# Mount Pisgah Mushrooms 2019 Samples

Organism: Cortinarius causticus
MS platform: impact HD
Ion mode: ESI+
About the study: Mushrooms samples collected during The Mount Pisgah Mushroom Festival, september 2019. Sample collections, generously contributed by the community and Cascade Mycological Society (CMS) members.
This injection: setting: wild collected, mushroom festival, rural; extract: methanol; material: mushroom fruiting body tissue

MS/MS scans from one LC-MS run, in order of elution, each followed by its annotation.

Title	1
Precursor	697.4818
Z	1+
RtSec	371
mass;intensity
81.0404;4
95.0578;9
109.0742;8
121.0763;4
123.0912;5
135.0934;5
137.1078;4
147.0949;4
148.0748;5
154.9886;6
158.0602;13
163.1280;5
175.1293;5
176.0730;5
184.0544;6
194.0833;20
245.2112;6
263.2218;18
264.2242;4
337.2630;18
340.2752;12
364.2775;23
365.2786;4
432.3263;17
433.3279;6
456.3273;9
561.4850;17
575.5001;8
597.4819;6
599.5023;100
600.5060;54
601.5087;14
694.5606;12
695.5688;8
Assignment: C39H70O8P+; most likely C39H69O8P as [M+H]+. No structure assigned. Class: Glycerophospholipids. Estimated probability 0.93.
Assigned peaks: m/z 154.9886 C6H4O3P+ | m/z 245.2112 C14H29O3+ | m/z 263.2218 C14H31O4+ | m/z 340.2752 C24H36O+• | m/z 364.2775 C26H36O+• | m/z 561.4850 C36H65O4+ | m/z 599.5023 C39H67O4+ (H3PO4 lost)

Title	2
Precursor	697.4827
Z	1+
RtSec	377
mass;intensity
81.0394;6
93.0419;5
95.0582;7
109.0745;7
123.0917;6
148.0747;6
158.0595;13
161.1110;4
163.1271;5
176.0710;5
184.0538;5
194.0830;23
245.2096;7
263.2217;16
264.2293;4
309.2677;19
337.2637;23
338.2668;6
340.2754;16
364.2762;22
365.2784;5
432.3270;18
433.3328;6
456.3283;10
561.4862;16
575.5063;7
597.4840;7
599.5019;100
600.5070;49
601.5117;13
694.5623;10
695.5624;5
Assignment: C39H70O8P+; most likely C39H69O8P as [M+H]+. No structure assigned. Class: Glycerophospholipids. Estimated probability 0.92.
Assigned peaks: m/z 263.2217 C14H31O4+ | m/z 340.2754 C24H36O+• | m/z 364.2762 C26H36O+• | m/z 561.4862 C36H65O4+ | m/z 575.5063 C37H67O4+ | m/z 599.5019 C39H67O4+ (H3PO4 lost)

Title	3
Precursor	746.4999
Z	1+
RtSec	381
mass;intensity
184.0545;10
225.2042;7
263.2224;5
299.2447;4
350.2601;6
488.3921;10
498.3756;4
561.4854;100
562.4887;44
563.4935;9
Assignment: Lipid: PS 33:2 (C39H72NO10P, [M+H]+).
Assigned peaks: m/z 263.2224 C14H31O4+ | m/z 488.3921 C27H54NO6+ | m/z 561.4854 C36H65O4+

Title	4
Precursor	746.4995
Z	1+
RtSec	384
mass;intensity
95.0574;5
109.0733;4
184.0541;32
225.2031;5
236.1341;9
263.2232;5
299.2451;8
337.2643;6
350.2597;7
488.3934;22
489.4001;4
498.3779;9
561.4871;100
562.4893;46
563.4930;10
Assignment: PS 33:2, C39H72NO10P, [M+H]+; phosphatidylserine by its class-specific fragments.
Assigned peaks: m/z 488.3934 C27H54NO6+ | m/z 498.3779 C28H52NO6+ | m/z 561.4871 C36H65O4+

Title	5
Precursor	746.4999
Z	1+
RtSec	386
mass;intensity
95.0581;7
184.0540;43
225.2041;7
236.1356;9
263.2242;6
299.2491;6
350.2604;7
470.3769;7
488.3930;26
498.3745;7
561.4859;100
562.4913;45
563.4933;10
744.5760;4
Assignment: Fragments are those of a phosphatidylserine. Mass fits PS 33:2, C39H72NO10P, as [M+H]+. Sum composition; the individual chains are not resolved.
Assigned peaks: m/z 470.3769 C27H53NO3P+ | m/z 488.3930 C27H54NO6+ | m/z 561.4859 C36H65O4+
